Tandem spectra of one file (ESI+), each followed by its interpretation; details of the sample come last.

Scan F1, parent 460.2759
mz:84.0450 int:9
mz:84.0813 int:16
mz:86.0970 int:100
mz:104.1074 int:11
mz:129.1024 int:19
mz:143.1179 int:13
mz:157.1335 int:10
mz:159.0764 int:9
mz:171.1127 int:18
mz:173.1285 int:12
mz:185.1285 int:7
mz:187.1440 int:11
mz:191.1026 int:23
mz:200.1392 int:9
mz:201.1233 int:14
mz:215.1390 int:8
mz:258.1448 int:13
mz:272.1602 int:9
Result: Ion C20H38N5O7+, likely [M+H]+ of C20H37N5O7; structure open. (p = 0.93). RT = 193 s.
Assigned peaks: 84.0450 = C4H6NO+; 84.0813 = C5H10N+; 86.0970 = C5H12N+; 104.1074 = C5H14NO+; 129.1024 = C6H13N2O+; 143.1179 = C7H15N2O+; 157.1335 = C8H17N2O+; 159.0764 = C6H11N2O3+; 171.1127 = C8H15N2O2+; 173.1285 = C8H17N2O2+; 185.1285 = C9H17N2O2+; 187.1440 = C9H19N2O2+; 191.1026 = C7H15N2O4+; 200.1392 = C9H18N3O2+; 201.1233 = C9H17N2O3+; 215.1390 = C10H19N2O3+; 258.1448 = C11H20N3O4+; 272.1602 = C12H22N3O4+ (loss of C8H16N2O3)

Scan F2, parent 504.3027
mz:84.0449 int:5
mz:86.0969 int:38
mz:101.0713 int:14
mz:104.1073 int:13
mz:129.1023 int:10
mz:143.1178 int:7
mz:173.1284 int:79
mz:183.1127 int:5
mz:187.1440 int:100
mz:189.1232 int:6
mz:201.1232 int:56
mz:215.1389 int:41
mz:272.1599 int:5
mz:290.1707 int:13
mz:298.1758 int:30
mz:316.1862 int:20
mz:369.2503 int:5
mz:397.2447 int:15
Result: Ion C22H42N5O8+, likely [M+H]+ of C22H41N5O8; structure open. Likely class: Carboxylic acids and derivatives. (p = 0.99). RT = 195 s.
Assigned peaks: 84.0449 = C4H6NO+; 86.0969 = C5H12N+; 101.0713 = C4H9N2O+; 104.1073 = C5H14NO+; 129.1023 = C6H13N2O+; 143.1178 = C7H15N2O+; 173.1284 = C8H17N2O2+; 183.1127 = C9H15N2O2+; 187.1440 = C9H19N2O2+; 189.1232 = C8H17N2O3+; 201.1232 = C9H17N2O3+; 215.1389 = C10H19N2O3+; 272.1599 = C12H22N3O4+; 290.1707 = C12H24N3O5+; 298.1758 = C14H24N3O4+; 316.1862 = C14H26N3O5+ (loss of C8H16N2O3); 369.2503 = C18H33N4O4+ (loss of C4H9NO4); 397.2447 = C19H33N4O5+ (loss of C3H9NO3)

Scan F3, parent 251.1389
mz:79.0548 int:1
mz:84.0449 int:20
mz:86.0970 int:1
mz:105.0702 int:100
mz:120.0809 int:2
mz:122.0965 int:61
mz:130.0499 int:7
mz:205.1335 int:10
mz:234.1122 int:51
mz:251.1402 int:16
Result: Ion C13H19N2O3+, likely [M+H]+ of C13H18N2O3; structure open. Likely class: Carboxylic acids and derivatives. (p = 0.99). RT = 202 s.
Ranked candidates for C13H18N2O3 [M+H]+: 2-amino-5-oxo-5-(2-phenylethylamino)pentanoic acid, NC(CCC(=O)NCCc1ccccc1)C(=O)O (in silico) 23%; something else 77%
Assigned peaks: 84.0449 = C4H6NO+ (loss of C9H13NO2); 105.0702 = C8H9+ (loss of C5H10N2O3); 122.0965 = C8H12N+ (loss of C5H7NO3); 130.0499 = C5H8NO3+ (loss of C8H11N); 205.1335 = C12H17N2O+ (loss of CH2O2); 234.1122 = C13H16NO3+ (loss of NH3); 251.1402 = C13H19N2O3+ (precursor)

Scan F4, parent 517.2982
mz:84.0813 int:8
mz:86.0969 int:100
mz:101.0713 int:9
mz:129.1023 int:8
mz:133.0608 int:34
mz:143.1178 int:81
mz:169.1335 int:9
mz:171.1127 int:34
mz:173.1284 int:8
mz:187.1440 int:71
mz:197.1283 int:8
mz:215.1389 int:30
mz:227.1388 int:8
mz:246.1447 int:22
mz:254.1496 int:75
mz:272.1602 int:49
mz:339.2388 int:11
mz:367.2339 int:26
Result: Ion C22H41N6O8+, likely [M+H]+ of C22H40N6O8; structure open. (p = 0.93). RT = 202 s.
Assigned peaks: 84.0813 = C5H10N+; 86.0969 = C5H12N+; 101.0713 = C4H9N2O+; 129.1023 = C6H13N2O+; 133.0608 = C4H9N2O3+; 143.1178 = C7H15N2O+; 169.1335 = C9H17N2O+; 171.1127 = C8H15N2O2+; 173.1284 = C8H17N2O2+; 187.1440 = C9H19N2O2+; 197.1283 = C10H17N2O2+; 215.1389 = C10H19N2O3+; 227.1388 = C11H19N2O3+; 246.1447 = C10H20N3O4+; 254.1496 = C12H20N3O3+; 272.1602 = C12H22N3O4+

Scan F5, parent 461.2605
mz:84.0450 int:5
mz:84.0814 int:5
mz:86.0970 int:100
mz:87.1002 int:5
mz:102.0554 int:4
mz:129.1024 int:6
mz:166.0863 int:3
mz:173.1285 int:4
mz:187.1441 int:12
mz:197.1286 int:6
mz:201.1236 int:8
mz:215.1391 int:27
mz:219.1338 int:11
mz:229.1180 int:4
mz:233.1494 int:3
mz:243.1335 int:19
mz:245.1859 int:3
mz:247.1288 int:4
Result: Ion formula C20H37N4O8+; adduct and structure open. (p = 0.97). RT = 205 s.
Assigned peaks: 84.0450 = C4H6NO+; 84.0814 = C5H10N+; 86.0970 = C5H12N+; 102.0554 = C4H8NO2+; 129.1024 = C6H13N2O+; 173.1285 = C8H17N2O2+; 187.1441 = C9H19N2O2+; 197.1286 = C10H17N2O2+; 201.1236 = C9H17N2O3+; 215.1391 = C10H19N2O3+; 219.1338 = C9H19N2O4+; 243.1335 = C11H19N2O4+

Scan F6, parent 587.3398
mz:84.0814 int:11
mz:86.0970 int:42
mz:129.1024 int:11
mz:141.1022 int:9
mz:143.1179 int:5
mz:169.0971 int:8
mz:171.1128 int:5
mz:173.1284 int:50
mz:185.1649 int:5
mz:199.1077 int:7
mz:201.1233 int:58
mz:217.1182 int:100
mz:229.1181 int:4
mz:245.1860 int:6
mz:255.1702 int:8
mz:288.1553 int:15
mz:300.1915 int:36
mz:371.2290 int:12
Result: Ion C26H47N6O9+, likely [M+H]+ of C26H46N6O9; structure open. Likely class: Polypeptides. (p = 0.99). RT = 207 s.
Assigned peaks: 84.0814 = C5H10N+; 86.0970 = C5H12N+; 129.1024 = C6H13N2O+; 141.1022 = C7H13N2O+; 143.1179 = C7H15N2O+; 169.0971 = C8H13N2O2+; 171.1128 = C8H15N2O2+; 173.1284 = C8H17N2O2+; 185.1649 = C10H21N2O+; 199.1077 = C9H15N2O3+; 201.1233 = C9H17N2O3+; 217.1182 = C9H17N2O4+; 229.1181 = C10H17N2O4+; 245.1860 = C12H25N2O3+; 255.1702 = C13H23N2O3+; 288.1553 = C12H22N3O5+; 300.1915 = C14H26N3O4+

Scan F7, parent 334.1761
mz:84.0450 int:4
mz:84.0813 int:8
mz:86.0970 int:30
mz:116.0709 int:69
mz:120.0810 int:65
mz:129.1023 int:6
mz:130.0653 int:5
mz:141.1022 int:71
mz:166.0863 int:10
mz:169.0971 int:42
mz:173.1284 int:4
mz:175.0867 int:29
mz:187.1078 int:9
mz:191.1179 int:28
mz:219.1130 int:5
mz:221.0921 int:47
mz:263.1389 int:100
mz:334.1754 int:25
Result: Ion C17H24N3O4+, likely [M+H]+ of C17H23N3O4; structure open. (p = 0.74). RT = 207 s.
Ranked candidates for C17H23N3O4 [M+H]+: Ala-Phe-Pro, CC(N)C(=O)NC(Cc1ccccc1)C(=O)N1CCCC1C(=O)O 37%; something else 63%
Assigned peaks: 84.0450 = C4H6NO+; 84.0813 = C5H10N+; 86.0970 = C5H12N+; 116.0709 = C5H10NO2+; 120.0810 = C8H10N+; 129.1023 = C6H13N2O+; 130.0653 = C9H8N+; 141.1022 = C7H13N2O+ (loss of C10H11NO3); 166.0863 = C9H12NO2+ (loss of C8H12N2O2); 169.0971 = C8H13N2O2+ (loss of C9H11NO2); 175.0867 = C10H11N2O+ (loss of C7H13NO3); 187.1078 = C8H15N2O3+ (loss of C9H9NO); 191.1179 = C11H15N2O+ (loss of C6H9NO3); 219.1130 = C12H15N2O2+ (loss of C5H9NO2); 221.0921 = C11H13N2O3+ (loss of C6H11NO); 263.1389 = C14H19N2O3+ (loss of C3H5NO); 334.1754 = C17H24N3O4+ (precursor)

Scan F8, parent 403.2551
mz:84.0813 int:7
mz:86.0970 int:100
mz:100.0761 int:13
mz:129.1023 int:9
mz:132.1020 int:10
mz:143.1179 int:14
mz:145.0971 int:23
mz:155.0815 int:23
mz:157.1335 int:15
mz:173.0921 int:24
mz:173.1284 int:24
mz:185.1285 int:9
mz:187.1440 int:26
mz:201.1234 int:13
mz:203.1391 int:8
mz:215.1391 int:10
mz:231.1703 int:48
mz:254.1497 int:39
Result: Ion C18H35N4O6+, likely [M+H]+ of C18H34N4O6; structure open. (p = 0.99). RT = 208 s.
Assigned peaks: 84.0813 = C5H10N+; 86.0970 = C5H12N+; 100.0761 = C5H10NO+; 129.1023 = C6H13N2O+; 132.1020 = C6H14NO2+; 143.1179 = C7H15N2O+; 155.0815 = C7H11N2O2+; 157.1335 = C8H17N2O+; 173.0921 = C7H13N2O3+; 173.1284 = C8H17N2O2+; 185.1285 = C9H17N2O2+; 187.1440 = C9H19N2O2+; 201.1234 = C9H17N2O3+; 203.1391 = C9H19N2O3+; 215.1391 = C10H19N2O3+ (loss of C8H16N2O3); 231.1703 = C11H23N2O3+ (loss of C7H12N2O3); 254.1497 = C12H20N3O3+ (loss of C6H15NO3)

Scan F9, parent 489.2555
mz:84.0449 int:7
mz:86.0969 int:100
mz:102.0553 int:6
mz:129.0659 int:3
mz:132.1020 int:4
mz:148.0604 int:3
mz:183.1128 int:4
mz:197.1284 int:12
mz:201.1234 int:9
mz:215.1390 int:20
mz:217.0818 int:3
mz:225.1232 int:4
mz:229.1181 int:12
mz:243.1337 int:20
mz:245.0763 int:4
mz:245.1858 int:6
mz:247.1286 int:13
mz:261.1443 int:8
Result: Ion formula C21H37N4O9+; adduct and structure open. Likely class: Polypeptides. (p = 1.00). RT = 212 s.
Assigned peaks: 84.0449 = C4H6NO+; 86.0969 = C5H12N+; 102.0553 = C4H8NO2+; 183.1128 = C9H15N2O2+; 197.1284 = C10H17N2O2+; 201.1234 = C9H17N2O3+; 215.1390 = C10H19N2O3+; 229.1181 = C10H17N2O4+; 243.1337 = C11H19N2O4+; 245.0763 = C9H13N2O6+; 245.1858 = C12H25N2O3+; 247.1286 = C10H19N2O5+; 261.1443 = C11H21N2O5+

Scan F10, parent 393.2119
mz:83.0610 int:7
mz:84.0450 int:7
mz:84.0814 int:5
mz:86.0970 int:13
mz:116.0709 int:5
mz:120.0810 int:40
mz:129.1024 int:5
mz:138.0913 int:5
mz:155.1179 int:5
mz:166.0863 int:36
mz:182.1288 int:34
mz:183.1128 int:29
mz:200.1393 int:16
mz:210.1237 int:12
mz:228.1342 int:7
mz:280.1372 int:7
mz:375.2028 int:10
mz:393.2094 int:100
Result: Unknown. RT = 215 s

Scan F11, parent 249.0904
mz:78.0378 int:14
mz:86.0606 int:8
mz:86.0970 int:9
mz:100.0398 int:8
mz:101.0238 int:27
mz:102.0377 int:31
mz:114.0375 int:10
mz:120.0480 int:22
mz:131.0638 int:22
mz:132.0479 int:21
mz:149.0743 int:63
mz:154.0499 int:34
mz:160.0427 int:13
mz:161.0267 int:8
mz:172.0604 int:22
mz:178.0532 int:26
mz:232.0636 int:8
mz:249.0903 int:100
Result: Ion formula C9H17N2O4S+; adduct and structure open. (p = 0.92). RT = 217 s.
Assigned peaks: 78.0378 = C2H8NS+ (loss of C7H9NO4); 86.0606 = C4H8NO+ (loss of C5H9NO3S); 86.0970 = C5H12N+ (loss of C4H5NO4S); 100.0398 = C4H6NO2+ (loss of C5H11NO2S); 101.0238 = C4H5O3+ (loss of C5H12N2OS); 102.0377 = C4H8NS+ (loss of C5H9NO4); 114.0375 = C5H8NS+ (loss of C4H9NO4); 120.0480 = C4H10NOS+ (loss of C5H7NO3); 131.0638 = C5H11N2S+ (loss of C4H6O4); 132.0479 = C5H10NOS+ (loss of C4H7NO3); 149.0743 = C5H13N2OS+ (loss of C4H4O3); 154.0499 = C7H8NO3+ (loss of C2H9NOS); 160.0427 = C6H10NO2S+ (loss of C3H7NO2); 161.0267 = C6H9O3S+ (loss of C3H8N2O); 172.0604 = C7H10NO4+ (loss of C2H7NS); 178.0532 = C6H12NO3S+ (loss of C3H5NO); 232.0636 = C9H14NO4S+ (loss of NH3); 249.0903 = C9H17N2O4S+ (precursor)

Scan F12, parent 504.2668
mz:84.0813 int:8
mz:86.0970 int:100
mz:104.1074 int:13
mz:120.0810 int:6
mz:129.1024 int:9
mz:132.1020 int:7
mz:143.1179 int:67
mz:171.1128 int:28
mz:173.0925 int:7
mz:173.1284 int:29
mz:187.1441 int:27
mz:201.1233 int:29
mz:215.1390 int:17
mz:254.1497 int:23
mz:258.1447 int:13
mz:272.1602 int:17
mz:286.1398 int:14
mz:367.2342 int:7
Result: Ion C21H38N5O9+, likely [M+H]+ of C21H37N5O9; structure open. (p = 0.98). RT = 220 s.
Assigned peaks: 84.0813 = C5H10N+; 86.0970 = C5H12N+; 104.1074 = C5H14NO+; 120.0810 = C8H10N+; 129.1024 = C6H13N2O+; 132.1020 = C6H14NO2+; 143.1179 = C7H15N2O+; 171.1128 = C8H15N2O2+; 173.0925 = C7H13N2O3+; 173.1284 = C8H17N2O2+; 187.1441 = C9H19N2O2+; 201.1233 = C9H17N2O3+; 215.1390 = C10H19N2O3+; 254.1497 = C12H20N3O3+; 258.1447 = C11H20N3O4+; 272.1602 = C12H22N3O4+; 286.1398 = C12H20N3O5+; 367.2342 = C18H31N4O4+ (loss of C3H7NO5)

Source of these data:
Source given for the study: environmental samples
Instrument: Q Exactive
Material: seawater dissolved organic matter
Extract: PPL solid-phase extraction
Setting: sea foam
Study: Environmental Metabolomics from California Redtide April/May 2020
